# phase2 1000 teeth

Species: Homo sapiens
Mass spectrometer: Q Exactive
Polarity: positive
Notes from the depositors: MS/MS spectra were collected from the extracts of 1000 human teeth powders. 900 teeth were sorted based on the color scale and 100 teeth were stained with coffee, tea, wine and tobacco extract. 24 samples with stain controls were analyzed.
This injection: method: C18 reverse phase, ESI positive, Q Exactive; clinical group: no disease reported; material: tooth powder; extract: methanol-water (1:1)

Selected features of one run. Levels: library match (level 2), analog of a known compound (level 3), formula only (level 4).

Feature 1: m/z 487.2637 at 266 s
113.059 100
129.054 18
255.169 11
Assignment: The ion is C23H39N2O9+. Likely class: Carboxylic acids and derivatives. Confidence 0.99.
Annotated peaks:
255.169 = C13H23N2O3+
129.054 = C6H9O3+
113.059 = C6H9O2+

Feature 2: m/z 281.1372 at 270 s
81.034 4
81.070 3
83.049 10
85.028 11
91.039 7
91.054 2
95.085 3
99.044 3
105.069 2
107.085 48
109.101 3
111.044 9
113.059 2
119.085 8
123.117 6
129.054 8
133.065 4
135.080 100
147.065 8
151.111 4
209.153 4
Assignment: The ion is C15H21O5+. Confidence 0.99.
Annotated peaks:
209.153 = C13H21O2+ (loss of C2O3)
147.065 = C6H11O4+ (loss of C9H10O)
135.080 = C9H11O+ (loss of C6H10O4)
133.065 = C9H9O+ (loss of C6H12O4)
129.054 = C6H9O3+ (loss of C9H12O2)
123.117 = C9H15+ (loss of C6H6O5)
119.085 = C9H11+ (loss of C6H10O5)
111.044 = C6H7O2+ (loss of C9H14O3)
107.085 = C8H11+ (loss of C7H10O5)
91.039 = C3H7O3+ (loss of C12H14O2)
85.028 = C4H5O2+ (loss of C11H16O3)
83.049 = C5H7O+ (loss of C10H14O4)
81.034 = C5H5O+
Ranked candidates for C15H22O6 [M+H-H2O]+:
Cc1ccc(C2OC(CO)C(O)C(C(O)CO)O2)cc1C (0.09)
Cc1ccc(C2OCC(O)C(C(O)C(O)CO)O2)c(C)c1 (0.05)
something else (0.86)

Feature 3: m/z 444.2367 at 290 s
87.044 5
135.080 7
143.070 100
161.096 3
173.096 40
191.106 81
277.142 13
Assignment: The ion is C25H34NO6+. Confidence 1.00.
Annotated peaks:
277.142 = C16H21O4+ (loss of C9H13NO2)
191.106 = C12H15O2+
173.096 = C12H13O+
143.070 = C7H11O3+
135.080 = C9H11O+
87.044 = C4H7O2+

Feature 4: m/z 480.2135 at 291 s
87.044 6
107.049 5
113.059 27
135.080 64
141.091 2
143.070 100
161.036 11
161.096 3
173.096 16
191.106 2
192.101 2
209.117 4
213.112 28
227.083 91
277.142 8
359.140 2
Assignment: Likely formula C25H31ClO6 ([M+NH4]+, ion C25H35ClNO6+). Confidence 0.97.
Annotated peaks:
277.142 = C16H21O4+
227.083 = C12H16ClO2+
213.112 = C11H17O4+
173.096 = C12H13O+
161.036 = C7H10ClO2+
143.070 = C7H11O3+
135.080 = C9H11O+
113.059 = C6H9O2+
107.049 = C7H7O+
87.044 = C4H7O2+
Ranked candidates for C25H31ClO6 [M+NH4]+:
C=C(C)C(=O)OCC(O)COc1ccc(C(C)(C)c2ccc(OCC(O)CCl)cc2)cc1 (in silico) (0.19)
CC=CC(=O)OCC(O)COc1ccc(C(C)(C)c2ccc(OCC(O)CCl)cc2)cc1 (in silico) (0.04)
something else (0.77)

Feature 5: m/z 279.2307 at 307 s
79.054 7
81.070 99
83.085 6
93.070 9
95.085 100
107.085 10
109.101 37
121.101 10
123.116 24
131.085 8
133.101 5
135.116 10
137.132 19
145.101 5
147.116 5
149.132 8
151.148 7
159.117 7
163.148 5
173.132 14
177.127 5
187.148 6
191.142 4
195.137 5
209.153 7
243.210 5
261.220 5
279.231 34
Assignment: FA 18:3, C18H30O2, [M+H]+ (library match).
Annotated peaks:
279.231 = C18H31O2+ precursor
261.220 = C18H29O+ (loss of H2O)
243.210 = C18H27+ (loss of 2 H2O)
209.153 = C13H21O2+ (loss of C5H10)
195.137 = C12H19O2+ (loss of C6H12)
191.142 = C13H19O+ (loss of C5H12O)
177.127 = C12H17O+ (loss of C6H14O)
163.148 = C12H19+ (loss of C6H12O2)
151.148 = C11H19+ (loss of C7H12O2)
149.132 = C11H17+ (loss of C7H14O2)
147.116 = C11H15+ (loss of C7H16O2)
145.101 = C11H13+ (loss of C7H18O2)
137.132 = C10H17+ (loss of C8H14O2)
135.116 = C10H15+ (loss of C8H16O2)
133.101 = C10H13+ (loss of C8H18O2)
131.085 = C10H11+ (loss of C8H20O2)
123.116 = C9H15+ (loss of C9H16O2)
121.101 = C9H13+ (loss of C9H18O2)
109.101 = C8H13+ (loss of C10H18O2)
107.085 = C8H11+ (loss of C10H20O2)
95.085 = C7H11+ (loss of C11H20O2)
93.070 = C7H9+ (loss of C11H22O2)
83.085 = C6H11+ (loss of C12H20O2)
81.070 = C6H9+ (loss of C12H22O2)
79.054 = C6H7+

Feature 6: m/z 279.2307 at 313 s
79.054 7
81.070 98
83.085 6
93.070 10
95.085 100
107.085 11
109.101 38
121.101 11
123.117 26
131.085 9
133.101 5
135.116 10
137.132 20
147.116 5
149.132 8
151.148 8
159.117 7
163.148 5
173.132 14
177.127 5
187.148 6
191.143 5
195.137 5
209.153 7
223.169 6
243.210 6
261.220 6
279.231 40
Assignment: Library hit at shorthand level: FA 18:3 | C18H30O2 | [M+H]+. Double-bond position and branching are not determined.
Annotated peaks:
279.231 = C18H31O2+ precursor
261.220 = C18H29O+ (loss of H2O)
243.210 = C18H27+ (loss of 2 H2O)
223.169 = C14H23O2+ (loss of C4H8)
209.153 = C13H21O2+ (loss of C5H10)
195.137 = C12H19O2+ (loss of C6H12)
191.143 = C13H19O+ (loss of C5H12O)
177.127 = C12H17O+ (loss of C6H14O)
163.148 = C12H19+ (loss of C6H12O2)
151.148 = C11H19+ (loss of C7H12O2)
149.132 = C11H17+ (loss of C7H14O2)
147.116 = C11H15+ (loss of C7H16O2)
137.132 = C10H17+ (loss of C8H14O2)
135.116 = C10H15+ (loss of C8H16O2)
133.101 = C10H13+ (loss of C8H18O2)
131.085 = C10H11+ (loss of C8H20O2)
123.117 = C9H15+ (loss of C9H16O2)
121.101 = C9H13+ (loss of C9H18O2)
109.101 = C8H13+ (loss of C10H18O2)
107.085 = C8H11+ (loss of C10H20O2)
95.085 = C7H11+ (loss of C11H20O2)
93.070 = C7H9+ (loss of C11H22O2)
83.085 = C6H11+ (loss of C12H20O2)
81.070 = C6H9+ (loss of C12H22O2)
79.054 = C6H7+

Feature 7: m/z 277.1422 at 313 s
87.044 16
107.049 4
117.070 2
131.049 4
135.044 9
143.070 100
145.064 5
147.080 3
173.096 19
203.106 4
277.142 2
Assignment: Ion formula probably C16H21O4+. Confidence 0.53.
Annotated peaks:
277.142 = C16H21O4+ precursor
203.106 = C13H15O2+ (loss of C3H6O2)
173.096 = C12H13O+ (loss of C4H8O3)
145.064 = C10H9O+ (loss of C6H12O3)
143.070 = C7H11O3+ (loss of C9H10O)
135.044 = C8H7O2+ (loss of C8H14O2)
87.044 = C4H7O2+ (loss of C12H14O2)

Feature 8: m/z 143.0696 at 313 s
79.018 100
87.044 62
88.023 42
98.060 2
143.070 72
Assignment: The ion is C7H11O3+. Confidence 0.98.
Annotated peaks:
143.070 = C7H11O3+ precursor
87.044 = C4H7O2+ (loss of C3H4O)
79.018 = C5H3O+ (loss of C2H8O2)
Ranked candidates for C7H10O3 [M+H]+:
Glycidyl methacrylate, C=C(C)C(=O)OCC1CO1 (0.13)
Diallyl carbonate, C=CCOC(=O)OCC=C (0.04)
something else (0.83)

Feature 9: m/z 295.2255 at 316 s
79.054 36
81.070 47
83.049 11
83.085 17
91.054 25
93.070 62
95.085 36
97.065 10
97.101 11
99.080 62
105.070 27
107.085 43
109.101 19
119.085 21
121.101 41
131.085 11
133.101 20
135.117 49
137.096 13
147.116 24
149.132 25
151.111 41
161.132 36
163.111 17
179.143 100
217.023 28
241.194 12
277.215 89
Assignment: Likely formula C18H30O3 ([M+H]+, ion C18H31O3+). Confidence 0.93.
Annotated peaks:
277.215 = C18H29O2+ (loss of H2O)
241.194 = C18H25+ (loss of 3 H2O)
179.143 = C12H19O+ (loss of C6H12O2)
163.111 = C11H15O+ (loss of C7H16O2)
161.132 = C12H17+ (loss of C6H14O3)
151.111 = C10H15O+ (loss of C8H16O2)
149.132 = C11H17+ (loss of C7H14O3)
147.116 = C11H15+ (loss of C7H16O3)
137.096 = C9H13O+ (loss of C9H18O2)
135.117 = C10H15+ (loss of C8H16O3)
133.101 = C10H13+ (loss of C8H18O3)
131.085 = C10H11+ (loss of C8H20O3)
121.101 = C9H13+ (loss of C9H18O3)
119.085 = C9H11+ (loss of C9H20O3)
109.101 = C8H13+ (loss of C10H18O3)
107.085 = C8H11+ (loss of C10H20O3)
105.070 = C8H9+ (loss of C10H22O3)
99.080 = C6H11O+ (loss of C12H20O2)
97.101 = C7H13+ (loss of C11H18O3)
97.065 = C6H9O+ (loss of C12H22O2)
95.085 = C7H11+
93.070 = C7H9+
91.054 = C7H7+
83.085 = C6H11+
83.049 = C5H7O+
81.070 = C6H9+
79.054 = C6H7+

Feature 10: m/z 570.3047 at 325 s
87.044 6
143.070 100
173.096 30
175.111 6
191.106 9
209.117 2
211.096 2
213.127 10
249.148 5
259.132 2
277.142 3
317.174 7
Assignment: Likely formula C32H40O8 ([M+NH4]+, ion C32H44NO8+). Confidence 0.97.
Annotated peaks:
317.174 = C19H25O4+
249.148 = C15H21O3+
213.127 = C15H17O+
191.106 = C12H15O2+
175.111 = C12H15O+
173.096 = C12H13O+
143.070 = C7H11O3+
87.044 = C4H7O2+

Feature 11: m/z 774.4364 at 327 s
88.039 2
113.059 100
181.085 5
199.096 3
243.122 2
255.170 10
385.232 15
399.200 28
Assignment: No annotation.

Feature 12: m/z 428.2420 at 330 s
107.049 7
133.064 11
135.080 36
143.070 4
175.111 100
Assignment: The ion is C25H34NO5+. Confidence 0.99.
Annotated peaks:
175.111 = C12H15O+
135.080 = C9H11O+
133.064 = C9H9O+
107.049 = C7H7O+

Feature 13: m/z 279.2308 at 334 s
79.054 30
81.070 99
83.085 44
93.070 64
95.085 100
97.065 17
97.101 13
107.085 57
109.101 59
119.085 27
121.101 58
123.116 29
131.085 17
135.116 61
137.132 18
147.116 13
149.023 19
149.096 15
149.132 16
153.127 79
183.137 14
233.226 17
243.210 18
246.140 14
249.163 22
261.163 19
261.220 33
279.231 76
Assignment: The ion is C18H31O2+. Confidence 1.00.
Annotated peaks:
279.231 = C18H31O2+ precursor
261.220 = C18H29O+ (loss of H2O)
243.210 = C18H27+ (loss of 2 H2O)
233.226 = C17H29+ (loss of CH2O2)
183.137 = C11H19O2+ (loss of C7H12)
153.127 = C10H17O+ (loss of C8H14O)
149.132 = C11H17+ (loss of C7H14O2)
149.096 = C10H13O+ (loss of C8H18O)
147.116 = C11H15+ (loss of C7H16O2)
137.132 = C10H17+ (loss of C8H14O2)
135.116 = C10H15+ (loss of C8H16O2)
131.085 = C10H11+ (loss of C8H20O2)
123.116 = C9H15+ (loss of C9H16O2)
121.101 = C9H13+ (loss of C9H18O2)
119.085 = C9H11+ (loss of C9H20O2)
109.101 = C8H13+ (loss of C10H18O2)
107.085 = C8H11+ (loss of C10H20O2)
97.101 = C7H13+ (loss of C11H18O2)
97.065 = C6H9O+ (loss of C12H22O)
95.085 = C7H11+ (loss of C11H20O2)
93.070 = C7H9+ (loss of C11H22O2)
83.085 = C6H11+ (loss of C12H20O2)
81.070 = C6H9+ (loss of C12H22O2)
79.054 = C6H7+

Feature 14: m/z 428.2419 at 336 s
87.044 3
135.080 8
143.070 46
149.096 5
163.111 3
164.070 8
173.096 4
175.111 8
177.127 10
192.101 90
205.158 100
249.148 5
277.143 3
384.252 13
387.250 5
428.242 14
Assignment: The ion is C25H34NO5+. Confidence 0.98.
Annotated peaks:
428.242 = C25H34NO5+ precursor
384.252 = C24H34NO3+ (loss of CO2)
249.148 = C15H21O3+ (loss of C10H13NO2)
205.158 = C14H21O+
192.101 = C11H14NO2+
177.127 = C12H17O+
175.111 = C12H15O+
164.070 = C9H10NO2+
149.096 = C10H13O+
143.070 = C7H11O3+
135.080 = C9H11O+
Ranked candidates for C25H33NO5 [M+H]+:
CC1=CCCC2(C)OC2C2OC(=O)C(CN(C)CC(=O)OCc3ccccc3)C2CC1 (0.10)
CC1CCCC2(C)CC3OC(=O)C(CN(C)CC4COc5ccccc5O4)C3C3OC132 (in silico) (0.04)
COc1ccc(C(=O)CN(C)CC2C(=O)OC3CC4(C)CCCC(C)C45OC5C32)cc1 (in silico) (0.03)
something else (0.83)

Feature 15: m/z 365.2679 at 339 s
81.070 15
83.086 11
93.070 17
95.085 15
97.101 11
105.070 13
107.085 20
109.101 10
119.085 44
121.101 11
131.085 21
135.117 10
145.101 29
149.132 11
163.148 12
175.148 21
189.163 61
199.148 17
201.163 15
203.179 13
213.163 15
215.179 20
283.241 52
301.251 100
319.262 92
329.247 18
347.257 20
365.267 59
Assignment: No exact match. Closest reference: a known compound, CC(C(=O)Oc1ccccc1)C1CCC2C3C(O)CC4CC(O)CCC4(C)C3CCC12C ([M+H]+ 441.2999), shifted by -76.0313 (-C6H4). So [M+H]+ of C22H36O4. The formula is firmer than the structure.
Annotated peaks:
365.267 = C22H37O4+ precursor
329.247 = C22H33O2+ (loss of 2 H2O)
319.262 = C21H35O2+ (loss of CH2O2)
301.251 = C21H33O+ (loss of CH2O2 + H2O)
283.241 = C21H31+ (loss of CH6O4)
215.179 = C16H23+ (loss of C6H14O4)
201.163 = C15H21+ (loss of C7H16O4)
199.148 = C15H19+ (loss of C7H18O4)
189.163 = C14H21+ (loss of C8H16O4)
175.148 = C13H19+ (loss of C9H18O4)
163.148 = C12H19+
149.132 = C11H17+
145.101 = C11H13+
135.117 = C10H15+
131.085 = C10H11+
121.101 = C9H13+
119.085 = C9H11+
109.101 = C8H13+
107.085 = C8H11+
105.070 = C8H9+
97.101 = C7H13+
95.085 = C7H11+
93.070 = C7H9+
83.086 = C6H11+
81.070 = C6H9+

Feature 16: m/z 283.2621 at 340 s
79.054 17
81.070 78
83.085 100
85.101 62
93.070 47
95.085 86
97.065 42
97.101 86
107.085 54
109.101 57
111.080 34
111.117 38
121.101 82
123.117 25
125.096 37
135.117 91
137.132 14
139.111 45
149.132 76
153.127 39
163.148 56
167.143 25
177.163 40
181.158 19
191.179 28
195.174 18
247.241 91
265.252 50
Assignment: The ion is C18H35O2+. Confidence 1.00.
Annotated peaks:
265.252 = C18H33O+ (loss of H2O)
247.241 = C18H31+ (loss of 2 H2O)
195.174 = C13H23O+ (loss of C5H12O)
181.158 = C12H21O+ (loss of C6H14O)
167.143 = C11H19O+ (loss of C7H16O)
153.127 = C10H17O+ (loss of C8H18O)
149.132 = C11H17+ (loss of C7H18O2)
139.111 = C9H15O+ (loss of C9H20O)
137.132 = C10H17+ (loss of C8H18O2)
135.117 = C10H15+ (loss of C8H20O2)
125.096 = C8H13O+ (loss of C10H22O)
123.117 = C9H15+ (loss of C9H20O2)
121.101 = C9H13+ (loss of C9H22O2)
111.117 = C8H15+ (loss of C10H20O2)
111.080 = C7H11O+ (loss of C11H24O)
109.101 = C8H13+ (loss of C10H22O2)
107.085 = C8H11+ (loss of C10H24O2)
97.101 = C7H13+ (loss of C11H22O2)
97.065 = C6H9O+ (loss of C12H26O)
95.085 = C7H11+ (loss of C11H24O2)
93.070 = C7H9+ (loss of C11H26O2)
85.101 = C6H13+ (loss of C12H22O2)
83.085 = C6H11+
81.070 = C6H9+
79.054 = C6H7+

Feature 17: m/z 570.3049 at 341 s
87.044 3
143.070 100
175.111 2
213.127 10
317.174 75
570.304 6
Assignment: Likely formula C32H40O8 ([M+NH4]+, ion C32H44NO8+). Confidence 0.92.
Annotated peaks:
570.304 = C32H44NO8+ precursor
317.174 = C19H25O4+
213.127 = C15H17O+
143.070 = C7H11O3+

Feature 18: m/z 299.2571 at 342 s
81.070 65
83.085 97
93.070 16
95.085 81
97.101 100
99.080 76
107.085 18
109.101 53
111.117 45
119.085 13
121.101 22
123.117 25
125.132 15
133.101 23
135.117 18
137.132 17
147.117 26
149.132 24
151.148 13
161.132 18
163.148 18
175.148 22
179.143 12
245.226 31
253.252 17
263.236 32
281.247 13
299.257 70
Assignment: The ion is C18H35O3+. Confidence 0.94.
Annotated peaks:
299.257 = C18H35O3+ precursor
281.247 = C18H33O2+ (loss of H2O)
263.236 = C18H31O+ (loss of 2 H2O)
253.252 = C17H33O+ (loss of CH2O2)
245.226 = C18H29+ (loss of 3 H2O)
163.148 = C12H19+ (loss of C6H16O3)
161.132 = C12H17+ (loss of C6H18O3)
151.148 = C11H19+ (loss of C7H16O3)
149.132 = C11H17+ (loss of C7H18O3)
147.117 = C11H15+ (loss of C7H20O3)
137.132 = C10H17+ (loss of C8H18O3)
135.117 = C10H15+ (loss of C8H20O3)
133.101 = C10H13+ (loss of C8H22O3)
125.132 = C9H17+ (loss of C9H18O3)
123.117 = C9H15+ (loss of C9H20O3)
121.101 = C9H13+ (loss of C9H22O3)
119.085 = C9H11+ (loss of C9H24O3)
111.117 = C8H15+ (loss of C10H20O3)
109.101 = C8H13+ (loss of C10H22O3)
107.085 = C8H11+ (loss of C10H24O3)
99.080 = C6H11O+
97.101 = C7H13+
95.085 = C7H11+
93.070 = C7H9+
83.085 = C6H11+
81.070 = C6H9+

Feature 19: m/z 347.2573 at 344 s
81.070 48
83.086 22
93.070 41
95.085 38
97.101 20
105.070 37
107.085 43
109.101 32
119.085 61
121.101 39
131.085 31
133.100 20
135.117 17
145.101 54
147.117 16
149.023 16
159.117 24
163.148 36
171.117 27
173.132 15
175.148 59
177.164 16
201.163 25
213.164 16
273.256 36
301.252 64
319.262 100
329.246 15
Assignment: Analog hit: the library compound | CC1CCC2(CO)C(C(=O)O)=CCCC2C1(C)CCC(CO)CCO | [M+H-2H2O]+ | delta +28.0313 | +C2H4. Ion formula C22H35O3+. The formula is firmer than the structure.
Annotated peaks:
329.246 = C22H33O2+ (loss of H2O)
301.252 = C21H33O+ (loss of CH2O2)
213.164 = C16H21+ (loss of C6H14O3)
201.163 = C15H21+ (loss of C7H14O3)
177.164 = C13H21+ (loss of C9H14O3)
175.148 = C13H19+ (loss of C9H16O3)
173.132 = C13H17+ (loss of C9H18O3)
171.117 = C13H15+ (loss of C9H20O3)
163.148 = C12H19+ (loss of C10H16O3)
159.117 = C12H15+ (loss of C10H20O3)
147.117 = C11H15+
145.101 = C11H13+
135.117 = C10H15+
133.100 = C10H13+
131.085 = C10H11+
121.101 = C9H13+
119.085 = C9H11+
109.101 = C8H13+
107.085 = C8H11+
105.070 = C8H9+
97.101 = C7H13+
95.085 = C7H11+
93.070 = C7H9+
83.086 = C6H11+
81.070 = C6H9+

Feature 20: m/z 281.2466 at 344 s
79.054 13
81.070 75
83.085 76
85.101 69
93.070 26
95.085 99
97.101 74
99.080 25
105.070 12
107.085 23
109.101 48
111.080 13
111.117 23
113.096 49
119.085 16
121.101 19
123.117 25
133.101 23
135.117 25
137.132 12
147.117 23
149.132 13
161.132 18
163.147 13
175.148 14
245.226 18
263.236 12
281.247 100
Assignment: The ion is C18H33O2+. Confidence 1.00.
Annotated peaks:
281.247 = C18H33O2+ precursor
263.236 = C18H31O+ (loss of H2O)
245.226 = C18H29+ (loss of 2 H2O)
163.147 = C12H19+ (loss of C6H14O2)
149.132 = C11H17+ (loss of C7H16O2)
147.117 = C11H15+ (loss of C7H18O2)
137.132 = C10H17+ (loss of C8H16O2)
135.117 = C10H15+ (loss of C8H18O2)
133.101 = C10H13+ (loss of C8H20O2)
123.117 = C9H15+ (loss of C9H18O2)
121.101 = C9H13+ (loss of C9H20O2)
119.085 = C9H11+ (loss of C9H22O2)
113.096 = C7H13O+ (loss of C11H20O)
111.117 = C8H15+ (loss of C10H18O2)
111.080 = C7H11O+ (loss of C11H22O)
109.101 = C8H13+ (loss of C10H20O2)
107.085 = C8H11+ (loss of C10H22O2)
105.070 = C8H9+ (loss of C10H24O2)
99.080 = C6H11O+ (loss of C12H22O)
97.101 = C7H13+ (loss of C11H20O2)
95.085 = C7H11+ (loss of C11H22O2)
93.070 = C7H9+ (loss of C11H24O2)
85.101 = C6H13+ (loss of C12H20O2)
83.085 = C6H11+ (loss of C12H22O2)
81.070 = C6H9+
79.054 = C6H7+

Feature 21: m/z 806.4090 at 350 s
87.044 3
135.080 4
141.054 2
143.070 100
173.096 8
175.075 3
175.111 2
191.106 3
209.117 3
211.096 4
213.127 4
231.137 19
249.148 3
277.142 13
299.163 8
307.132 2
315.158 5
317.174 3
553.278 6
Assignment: Unknown.

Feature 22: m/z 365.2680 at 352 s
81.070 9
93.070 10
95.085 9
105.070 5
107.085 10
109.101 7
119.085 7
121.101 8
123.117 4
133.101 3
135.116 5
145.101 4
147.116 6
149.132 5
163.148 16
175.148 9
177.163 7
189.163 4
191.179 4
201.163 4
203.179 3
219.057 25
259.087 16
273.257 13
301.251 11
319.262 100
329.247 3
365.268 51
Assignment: Likely formula C22H36O4 ([M+H]+, ion C22H37O4+). Confidence 0.95.
Annotated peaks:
365.268 = C22H37O4+ precursor
319.262 = C21H35O2+ (loss of CH2O2)
301.251 = C21H33O+ (loss of CH2O2 + H2O)
273.257 = C20H33+ (loss of C2H4O4)
177.163 = C13H21+ (loss of C9H16O4)
175.148 = C13H19+ (loss of C9H18O4)
163.148 = C12H19+
149.132 = C11H17+
147.116 = C11H15+
145.101 = C11H13+
135.116 = C10H15+
121.101 = C9H13+
119.085 = C9H11+
109.101 = C8H13+
107.085 = C8H11+
105.070 = C8H9+
95.085 = C7H11+
93.070 = C7H9+
81.070 = C6H9+
